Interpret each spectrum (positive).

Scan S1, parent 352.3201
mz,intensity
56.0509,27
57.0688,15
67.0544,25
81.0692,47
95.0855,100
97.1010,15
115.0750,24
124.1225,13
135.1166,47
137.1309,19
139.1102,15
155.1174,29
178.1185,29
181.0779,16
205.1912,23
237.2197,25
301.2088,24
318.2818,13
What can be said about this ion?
Ion formula C22H42NO2+; adduct and structure open. Confidence 0.98.
Peaks:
  67.0544: C5H7+
  81.0692: C6H9+
  95.0855: C7H11+
  97.1010: C7H13+
  115.0750: C6H11O2+
  135.1166: C10H15+
  237.2197: C16H29O+

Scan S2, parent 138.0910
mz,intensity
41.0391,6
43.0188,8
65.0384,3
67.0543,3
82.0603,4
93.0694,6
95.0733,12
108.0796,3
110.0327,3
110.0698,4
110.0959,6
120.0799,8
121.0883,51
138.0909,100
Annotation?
Ion C8H12NO+, likely [M+H]+ of C8H11NO; structure open. Confidence 0.73.
Structure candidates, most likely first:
  2,4,6-Trimethylpyridine 1-oxide, Cc1cc(C)[n+]([O-])c(C)c1 as [M+H]+ (0.25)
  1-hydroxy-2,4,5-trimethylpyridin-1-ium, Cc1cc(C)[n+](O)cc1C as [M]+ (0.13)
  1-hydroxy-2,3,6-trimethylpyridin-1-ium, Cc1ccc(C)[n+](O)c1C as [M]+ (0.09)
  1-hydroxy-2,3,4-trimethylpyridin-1-ium, Cc1cc[n+](O)c(C)c1C as [M]+ (0.07)
  2,3,5-trimethyl-1-oxidopyridin-1-ium, Cc1cc(C)c(C)[n+]([O-])c1 as [M+H]+ (0.04)
  none of these (0.42)
Peaks:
  41.0391: C3H5+ (loss of C5H7NO)
  43.0188: C2H3O+ (loss of C6H9N)
  65.0384: C5H5+ (loss of C3H7NO)
  67.0543: C5H7+ (loss of C3H5NO)
  93.0694: C7H9+ (loss of CH3NO)
  110.0959: C7H12N+ (loss of CO)
  120.0799: C8H10N+ (loss of H2O)
  121.0883: C8H11N+•
  138.0909: C8H12NO+ (precursor)

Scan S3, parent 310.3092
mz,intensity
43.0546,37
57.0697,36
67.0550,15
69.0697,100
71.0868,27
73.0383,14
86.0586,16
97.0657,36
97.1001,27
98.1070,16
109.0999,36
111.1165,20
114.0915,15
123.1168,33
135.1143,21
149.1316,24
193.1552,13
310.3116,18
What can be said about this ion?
Ion formula C20H40NO+; adduct and structure open. Confidence 0.96.
Peaks:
  43.0546: C3H7+
  57.0697: C4H9+
  67.0550: C5H7+
  69.0697: C5H9+
  97.1001: C7H13+
  111.1165: C8H15+
  114.0915: C6H12NO+
  123.1168: C9H15+
  149.1316: C11H17+
  310.3116: C20H40NO+ (precursor)

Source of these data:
Organism or sample type: Homo sapiens
MS platform: 6545 Q-TOF LC/MS
Project: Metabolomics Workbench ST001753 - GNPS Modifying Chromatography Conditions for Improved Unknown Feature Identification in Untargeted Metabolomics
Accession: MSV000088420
